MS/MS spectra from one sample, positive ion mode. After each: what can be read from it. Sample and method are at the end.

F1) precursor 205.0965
118.0635; 7.4% "C8H8N+ loss of C3H5NO2"
144.0795; 10.2% "C10H10N+ loss of CH3NO2"
146.0603; 29.7% "C9H8NO+ loss of C2H5NO"
159.0897; 4.1%
170.0601; 4.5% "C11H8NO+ loss of H2O + NH3"
188.0697; 100.0% "C11H10NO2+ loss of NH3"
189.0725; 10.2%
205.0965; 42.4% "precursor"
ID: Neutral formula C11H12N2O2 ([M+H]+); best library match Tryptophan, SMILES [nH]1cc(CC(N)C(=O)O)c2ccccc12. Ambiguous: O=C(O)CNCc1c[nH]c2ccccc12 fits too. tR 1.4 min.

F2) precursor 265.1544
145.0284; 20.7% "C9H5O2+"
177.0542; 95.7% "C10H9O3+ feruloyl acylium"
178.0574; 10.3%
248.1284; 8.7% "C14H18NO3+ loss of NH3"
265.1544; 100.0% "precursor"
ID: [M+H]+ of Feruloylputrescine (C14H20N2O3); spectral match. COc1cc(C=CC(=O)NCCCCN)ccc1O. tR 1.6 min.

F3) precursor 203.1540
144.0808; 100.0% "C10H10N+ loss of C3H9N"
145.0844; 11.2%
203.1541; 67.3% "precursor"
ID: Composition C13H19N2+; not identified further. Estimated probability 1.00. tR 1.7 min.
Ranked candidates for C13H19N2 [M]+: N,N,N-trimethyltryptamine, C[N+](C)(C)CCc1c[nH]c2ccccc12, p=30%; not listed, p=70%

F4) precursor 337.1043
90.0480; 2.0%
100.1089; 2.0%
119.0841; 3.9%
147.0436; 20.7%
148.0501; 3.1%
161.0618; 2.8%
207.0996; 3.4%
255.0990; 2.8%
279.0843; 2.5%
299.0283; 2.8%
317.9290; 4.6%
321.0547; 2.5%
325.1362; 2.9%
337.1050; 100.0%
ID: Unknown. tR 1.9 min.

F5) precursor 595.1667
274.1418; 27.0%
295.0578; 24.8% "C17H11O5+"
325.0721; 52.5% "C18H13O6+"
337.0714; 37.9% "C19H13O6+"
337.1072; 28.4%
379.0797; 30.1%
409.0922; 20.4%
421.0924; 20.7%
439.1009; 22.4%
457.1120; 26.0% "C23H21O10+"
559.1419; 27.6% "C27H27O13+ loss of 2 H2O"
577.1500; 45.9% "C27H29O14+ loss of H2O"
578.1675; 20.8%
595.1642; 100.0% "precursor"
ID: Level 3: C27H30O15 | [M+H]+ | Vicenin 2 or isomer | O=c1cc(-c2ccc(O)cc2)oc2c(C3OC(CO)C(O)C(O)C3O)c(O)c(C3OC(CO)C(O)C(O)C3O)c(O)c12. tR 2.0 min.

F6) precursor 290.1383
160.0760; 3.6% "C10H10NO+"
162.0549; 2.6% "C9H8NO2+"
188.0709; 6.5% "C11H10NO2+"
190.0885; 1.8%
192.0666; 1.1% "C10H10NO3+ loss of C6H10O"
218.0807; 28.4% "C12H12NO3+ loss of C4H8O"
225.0780; 1.4%
240.1026; 2.5% "C15H14NO2+ loss of CH6O2"
242.0820; 6.6% "C14H12NO3+ loss of C2H8O"
272.1284; 15.8% "C16H18NO3+ loss of H2O"
273.1316; 3.3%
290.1384; 100.0% "precursor"
ID: Ion C16H20NO4+, likely [M+H]+ of C16H19NO4; structure open. Estimated probability 0.90. tR 2.2 min.
Ranked candidates for C16H19NO4 [M+H]+: Balfourodine, COc1cccc2c(=O)c3c(n(C)c12)OC(C(C)(C)O)C3, p=12%; COc1cccc2c3c(c(=O)n(C)c12)CC(C(C)(C)O)O3, p=12%; COc1c2c(nc3c(OC)cccc13)OC(C)(C)C(O)C2, p=7%; COc1c2c(nc3c(OC)cccc13)OC(C(C)(C)O)C2, p=4%; not listed, p=65%

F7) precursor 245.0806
119.0468; 8.7%
147.0442; 9.0% "C9H7O2+ loss of C5H6O2"
152.0557; 7.5%
175.0387; 35.4% "C10H7O3+ loss of C4H6O"
187.0384; 20.6% "C11H7O3+ loss of C3H6O"
189.0543; 9.2% "C11H9O3+ loss of C3H4O"
203.0702; 100.0% "C12H11O3+ loss of C2H2O"
204.0730; 20.8%
210.0753; 6.4%
211.0817; 15.6%
228.0910; 11.3%
236.0966; 7.5%
243.1071; 9.2%
245.0788; 27.4% "precursor"
ID: Composition C14H13O4+; not identified further. Likely class: Coumarins and derivatives. Estimated probability 0.98. tR 2.3 min.
Ranked candidates: Khellactone, CC1(C)Oc2ccc3ccc(=O)oc3c2C(O)C1O as [M+H-H2O]+, p=30%; (2-oxo-8-prop-2-enylchromen-7-yl) acetate, C=CCc1c(OC(C)=O)ccc2ccc(=O)oc12 as [M+H]+, p=5%; not listed, p=65%

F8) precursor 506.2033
121.0641; 12.6% "C8H9O+"
138.0905; 16.0% "C8H12NO+"
147.0434; 4.1% "C9H7O2+"
175.0381; 21.8% "C10H7O3+"
207.0656; 100.0% "C11H11O4+"
208.0702; 11.8%
369.1195; 11.5%
506.2029; 45.8% "precursor"
ID: Ion C25H32NO10+, likely [M+H]+ of C25H31NO10; structure open. Estimated probability 0.98. tR 2.3 min.
Ranked candidates for C25H31NO10 [M+H]+: COc1cc(C=CC(=O)OCC2OC(Oc3ccc(CCN)cc3)C(O)C(O)C2O)cc(OC)c1O (in silico), p=19%; not listed, p=81%

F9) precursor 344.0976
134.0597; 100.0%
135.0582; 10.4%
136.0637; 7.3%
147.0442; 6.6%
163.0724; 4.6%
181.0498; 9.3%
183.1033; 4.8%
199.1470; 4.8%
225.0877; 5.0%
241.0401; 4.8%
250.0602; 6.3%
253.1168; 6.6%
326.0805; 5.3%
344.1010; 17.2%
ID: No confident match or formula. tR 2.3 min.

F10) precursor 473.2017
87.0076; 15.8% "C3H3O3+"
105.0174; 11.7% "C3H5O4+"
127.0394; 100.0% "C6H7O3+"
179.1405; 26.8%
189.1266; 13.7% "C13H17O+"
207.1373; 27.9% "C13H19O2+"
213.0387; 39.8% "C9H9O6+"
225.1479; 35.4% "C13H21O3+"
226.1562; 11.4%
229.0839; 10.1% "C14H13O3+"
231.0479; 82.8% "C9H11O7+"
455.1906; 52.9% "C22H31O10+ loss of H2O"
456.1889; 14.7%
457.1991; 10.5%
ID: Composition C22H33O11+; not identified further. Estimated probability 0.97. tR 2.7 min.

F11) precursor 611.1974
85.0285; 8.6% "C4H5O2+"
147.0653; 9.1%
153.0196; 7.7%
177.0548; 19.5% "C10H9O3+"
195.0291; 7.7% "C9H7O5+"
207.0684; 9.2%
301.0704; 21.3% "C16H13O6+"
303.0852; 100.0% "C16H15O6+"
304.0898; 13.4%
431.1321; 5.8% "C22H23O9+"
449.1467; 10.6%
463.1221; 8.1%
465.1427; 16.7%
609.1895; 5.9%
ID: C28H34O15, [M+H]+: Hesperidin or an isomer (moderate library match). COc1ccc(C2CC(=O)c3c(O)cc(OC4OC(COC5OC(C)C(O)C(O)C5O)C(O)C(O)C4O)cc3O2)cc1O The isomer Neohesperidin (COc1ccc(C2CC(=O)c3c(O)cc(OC4OC(CO)C(O)C(O)C4OC4OC(C)C(O)C(O)C4O)cc3O2)cc1O) fits about as well. tR 2.9 min.

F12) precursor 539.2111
175.0383; 100.0% "C10H7O3+"
176.0425; 11.5%
231.1012; 88.1% "C14H15O3+"
232.1049; 17.5%
393.1555; 32.5% "C20H25O8+"
ID: Ion C26H35O12+, likely [M+H]+ of C26H34O12; structure open. Estimated probability 0.96. tR 2.9 min.
Ranked candidates for C26H34O12 [M+H]+: CC(C)=CCc1c(OC2OC(COC3OC(C)C(O)C(O)C3O)C(O)C(O)C2O)ccc2ccc(=O)oc12 (in silico), p=18%; not listed, p=82%

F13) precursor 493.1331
85.0277; 7.5% "C4H5O2+"
109.0306; 5.8%
127.0369; 15.7%
159.0301; 9.8%
175.0412; 18.3%
183.0614; 6.0%
203.0699; 17.1% "C12H11O3+"
227.0674; 18.4%
229.0862; 5.9% "C14H13O3+"
231.0511; 5.7% "C9H11O7+"
245.0802; 100.0% "C14H13O4+"
246.0840; 19.4%
287.0921; 6.8% "C16H15O5+"
493.1384; 13.9% "precursor"
ID: Composition C23H25O12+; not identified further. Estimated probability 0.99. tR 2.9 min.

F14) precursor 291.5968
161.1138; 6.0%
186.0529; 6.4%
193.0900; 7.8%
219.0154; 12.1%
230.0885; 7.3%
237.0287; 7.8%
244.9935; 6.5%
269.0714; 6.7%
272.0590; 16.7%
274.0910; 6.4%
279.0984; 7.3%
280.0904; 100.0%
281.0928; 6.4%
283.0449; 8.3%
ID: Unknown. tR 3.0 min.

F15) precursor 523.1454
119.0495; 5.4% "C8H7O+"
147.0445; 5.5% "C9H7O2+"
175.0396; 24.7% "C10H7O3+"
207.0655; 100.0% "C11H11O4+"
208.0697; 11.4%
369.1189; 6.3% "C17H21O9+"
498.4948; 5.2%
ID: Ion C24H27O13+, likely [M+H]+ of C24H26O13; structure open. Likely class: Organooxygen compounds. Estimated probability 0.95. tR 3.1 min.

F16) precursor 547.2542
147.1170; 29.6% "C11H15+"
171.1184; 25.6%
189.0912; 22.5% "C12H13O2+"
309.1877; 19.7% "C14H29O7+"
355.1898; 19.4% "C22H27O4+"
405.2104; 24.4% "C19H33O9+"
423.2146; 37.9% "C26H31O5+"
433.1970; 25.1% "C27H29O5+"
441.2261; 25.5% "C26H33O6+"
451.2127; 100.0% "C27H31O6+ loss of C2H8O4"
452.2123; 26.3%
469.2198; 91.9% "C27H33O7+ loss of C2H6O3"
487.2333; 53.1% "C27H35O8+ loss of C2H4O2"
547.2499; 34.8% "precursor"
ID: Composition C29H39O10+; not identified further. Estimated probability 0.99. tR 3.8 min.

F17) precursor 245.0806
137.0591; 1.6% "C8H9O2+"
175.0403; 2.1%
184.0511; 1.5%
187.0390; 3.0% "C11H7O3+ loss of C3H6O"
191.0342; 6.2% "C10H7O4+ loss of C4H6"
199.0743; 2.0% "C13H11O2+ loss of CH2O2"
203.0310; 3.1%
203.0697; 17.3% "C12H11O3+ loss of C2H2O"
212.0447; 3.9%
213.0520; 1.9%
215.0313; 2.4%
227.0686; 2.9% "C14H11O3+ loss of H2O"
230.0570; 2.6%
245.0798; 100.0% "precursor"
ID: Composition C14H13O4+; not identified further. Likely class: Coumarins and derivatives. Estimated probability 1.00. tR 3.9 min.

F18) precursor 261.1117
161.0603; 2.3% "C10H9O2+"
187.0408; 3.8%
189.0556; 2.9% "C11H9O3+ loss of C4H8O"
203.0701; 23.3% "C12H11O3+ loss of C3H6O"
204.0752; 1.4%
215.0709; 1.4% "C13H11O3+ loss of C2H6O"
229.0854; 2.0% "C14H13O3+ loss of CH4O"
231.0604; 2.2%
246.0884; 2.3%
261.1118; 100.0% "precursor"
ID: Ion C15H17O4+, likely [M+H]+ of C15H16O4; structure open. Estimated probability 0.97. tR 4.0 min.
Ranked candidates for C15H16O4 [M+H]+: Suberenol, COc1cc2oc(=O)ccc2cc1C=CC(C)(C)O, p=22%; not listed, p=78%

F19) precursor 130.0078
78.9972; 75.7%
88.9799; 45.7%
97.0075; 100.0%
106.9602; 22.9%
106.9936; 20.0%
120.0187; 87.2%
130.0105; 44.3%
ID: No confident match or formula. tR 4.1 min.

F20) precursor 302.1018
180.0816; 15.7% "C13H10N+"
181.0869; 11.7% "C10H13O3+"
196.1120; 16.2% "C14H14N+"
198.1306; 9.5%
226.1200; 31.6%
227.1256; 10.7%
241.0723; 19.8%
244.0594; 9.1% "C13H10NO4+ loss of C3H6O"
266.1542; 20.2%
269.0688; 21.0%
272.0478; 8.7%
284.1639; 9.9%
287.0777; 48.3%
302.1010; 100.0% "precursor"
ID: Ion C16H16NO5+, likely [M+H]+ of C16H15NO5; structure open. Estimated probability 0.95. tR 4.4 min.
Ranked candidates for C16H15NO5 [M+H]+: Citpressine I, COc1cc(O)c2c(=O)c3ccc(O)c(OC)c3n(C)c2c1, p=4%; 1,3-dihydroxy-2,4-dimethoxy-10-methylacridin-9-one, COc1c(O)c(OC)c2c(c1O)c(=O)c1ccccc1n2C, p=3%; grandisine I, COc1cc(O)c2c(=O)c3ccc(OC)c(O)c3n(C)c2c1, p=3%; not listed, p=90%

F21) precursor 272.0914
168.0449; 1.9% "C11H6NO+"
200.0672; 2.7%
201.0749; 2.7%
214.0489; 2.2% "C12H8NO3+ loss of C3H6O"
226.0850; 1.8% "C14H12NO2+ loss of CH2O2"
228.0658; 2.0% "C13H10NO3+ loss of C2H4O"
229.0728; 17.4%
230.0787; 2.4%
252.8683; 1.4%
256.1335; 7.4%
257.0692; 6.1%
258.0754; 2.7%
270.1490; 2.9%
272.0915; 100.0% "precursor"
ID: Ion C15H14NO4+, likely [M+H]+ of C15H13NO4; structure open. Estimated probability 0.93. tR 4.5 min.
Ranked candidates for C15H13NO4 [M+H]+: Pummeline, COc1cc(O)c2c(=O)c3ccc(O)cc3n(C)c2c1, p=6%; 1-hydroxy-3,7-dimethoxy-10H-acridin-9-one, COc1cc(O)c2c(=O)c3cc(OC)ccc3[nH]c2c1, p=4%; not listed, p=90%

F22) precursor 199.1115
128.0616; 5.6%
129.0698; 11.1% "C10H9+ loss of C4H6O"
131.0504; 8.1%
145.0646; 10.5% "C10H9O+ loss of C4H6"
156.0894; 7.2%
157.0645; 26.9% "C11H9O+ loss of C3H6"
158.0728; 18.1%
169.0639; 5.3% "C12H9O+ loss of C2H6"
170.0707; 6.8%
171.0778; 11.7%
174.9783; 6.0%
183.0818; 9.7%
184.0879; 14.3%
199.1126; 100.0% "precursor"
ID: Composition C14H15O+; not identified further. Estimated probability 1.00. tR 4.6 min.

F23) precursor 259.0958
162.0325; 4.2%
171.0793; 5.4% "C12H11O+ loss of C3H4O3"
189.0542; 6.2% "C11H9O3+ loss of C4H6O"
190.0255; 3.9%
199.0753; 5.3% "C13H11O2+ loss of C2H4O2"
205.0483; 22.2% "C11H9O4+ loss of C4H6"
206.0525; 5.9%
212.0479; 5.0%
217.0490; 9.5% "C12H9O4+ loss of C3H6"
227.0708; 9.5% "C14H11O3+ loss of CH4O"
229.0491; 7.8% "C13H9O4+ loss of C2H6"
244.0746; 3.9%
252.9532; 3.4%
259.0959; 100.0% "precursor"
ID: Composition C15H15O4+; not identified further. Estimated probability 0.99. tR 4.7 min.

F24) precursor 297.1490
122.1045; 7.7%
147.0434; 31.1% "C9H7O2+"
150.1254; 17.4%
151.0420; 7.0%
159.1129; 7.5%
175.0384; 100.0% "C10H7O3+"
176.0433; 18.6%
235.0771; 8.1%
239.1291; 7.2%
252.1489; 8.7%
263.1075; 6.8% "C18H15O2+ loss of CH6O"
282.0973; 31.5%
286.1141; 13.9%
297.1477; 72.1% "precursor"
ID: Composition C19H21O3+; not identified further. Estimated probability 0.94. tR 4.8 min.

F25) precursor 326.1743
105.0331; 100.0% "C7H5O+"
106.0372; 6.8%
121.0650; 18.0% "C8H9O+"
187.1094; 54.0%
188.1167; 4.2%
205.1232; 17.5% "C13H17O2+"
211.0757; 5.1% "C14H11O2+"
229.0845; 4.3% "C14H13O3+ loss of C6H11N"
239.0759; 6.1%
308.1653; 35.7% "C20H22NO2+ loss of H2O"
309.1711; 12.4%
324.1197; 4.4%
326.1710; 25.1% "precursor"
ID: Ion C20H24NO3+, likely [M+H]+ of C20H23NO3; structure open. Estimated probability 0.91. tR 5.4 min.

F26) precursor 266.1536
168.0797; 21.5% "C12H10N+ loss of C6H10O"
169.0877; 8.7%
180.0795; 21.5% "C13H10N+ loss of C5H10O"
181.0878; 67.4%
194.0977; 13.3% "C14H12N+ loss of C4H8O"
195.1024; 7.7%
196.1131; 57.0% "C14H14N+ loss of C4H6O"
197.1144; 16.3%
209.0844; 21.5%
224.1088; 16.8%
236.1049; 8.6% "C16H14NO+ loss of C2H6"
236.1438; 11.9% "C17H18N+ loss of CH2O"
238.1591; 15.8% "C17H20N+ loss of CO"
266.1537; 100.0% "precursor"
ID: Composition C18H20NO+; not identified further. Estimated probability 1.00. tR 5.9 min.

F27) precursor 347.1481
85.0645; 7.9% "C5H9O+"
175.0392; 23.9% "C10H7O3+"
203.0351; 10.4% "C11H7O4+"
203.0691; 5.4% "C12H11O3+"
227.0709; 43.5% "C14H11O3+"
228.0763; 5.7%
229.0855; 4.0% "C14H13O3+"
245.0799; 100.0% "C14H13O4+"
246.0819; 7.7%
329.1387; 45.5% "C19H21O5+ loss of H2O"
330.1437; 10.2%
ID: Ion C19H23O6+, likely [M+H]+ of C19H22O6; structure open. Estimated probability 0.98. tR 5.9 min.
Ranked candidates for C19H22O6 [M+H]+: CC(C)CC(=O)OC1C(O)c2c(ccc3ccc(=O)oc23)OC1(C)C, p=47%; CCC(C)C(=O)OC1C(O)c2c(ccc3ccc(=O)oc23)OC1(C)C, p=8%; CC(C)CC(=O)OC1c2c(ccc3ccc(=O)oc23)OC(C)(C)C1O, p=3%; not listed, p=42%

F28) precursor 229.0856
131.0498; 1.5% "C9H7O+ loss of C5H6O2"
155.0850; 1.2% "C12H11+ loss of C2H2O3"
159.0420; 1.5%
173.0590; 1.1% "C11H9O2+ loss of C3H4O"
175.0389; 11.3% "C10H7O3+ loss of C4H6"
176.0432; 1.5%
185.0594; 1.6% "C12H9O2+ loss of C2H4O"
187.0390; 4.4% "C11H7O3+ loss of C3H6"
187.0727; 1.1%
201.0554; 1.7% "C12H9O3+ loss of C2H4"
211.0731; 1.2% "C14H11O2+ loss of H2O"
213.0526; 2.7% "C13H9O3+ loss of CH4"
214.0603; 3.6%
229.0853; 100.0% "precursor"
ID: Composition C14H13O3+; not identified further. Likely class: Coumarins and derivatives. Estimated probability 1.00. tR 6.0 min.

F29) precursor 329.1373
155.0619; 6.5%
171.0808; 13.6% "C12H11O+"
175.0392; 17.4% "C10H7O3+"
184.0484; 7.0%
199.0745; 37.6% "C13H11O2+"
227.0692; 100.0% "C14H11O3+"
228.0751; 14.3%
239.0635; 8.1%
245.0808; 35.9% "C14H13O4+ loss of C5H8O"
246.0870; 8.9%
247.0660; 6.8%
271.0943; 9.2% "C16H15O4+ loss of C3H6O"
327.1605; 23.3%
329.1362; 8.3% "precursor"
ID: Composition C19H21O5+; not identified further. Estimated probability 1.00. tR 6.6 min.
Ranked candidates for C19H22O6 [M+H-H2O]+: CC(C)CC(=O)OC1C(O)c2c(ccc3ccc(=O)oc23)OC1(C)C, p=8%; CC(C)CC(=O)OC1c2c(ccc3ccc(=O)oc23)OC(C)(C)C1O, p=5%; not listed, p=87%

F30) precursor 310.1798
105.0329; 76.6% "C7H5O+"
106.0359; 4.6%
121.0643; 60.2% "C8H9O+"
122.0662; 7.1%
189.1251; 13.6%
242.1160; 100.0% "C15H16NO2+ loss of C5H8"
243.1184; 8.8%
310.1814; 34.2% "precursor"
ID: Composition C20H24NO2+; not identified further. Estimated probability 1.00. tR 6.6 min.

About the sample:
Organism: Citrus sinensis
Instrument: maXis 4G
Preparation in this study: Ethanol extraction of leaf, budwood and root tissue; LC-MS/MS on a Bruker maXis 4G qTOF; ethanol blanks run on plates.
Strain: Hamlin scion
Health: Survivor
Setting: orchard grove
Disease rating: 1
Extract: ethanol
Genotype: rootstock Swingle
Material: Roots
Study: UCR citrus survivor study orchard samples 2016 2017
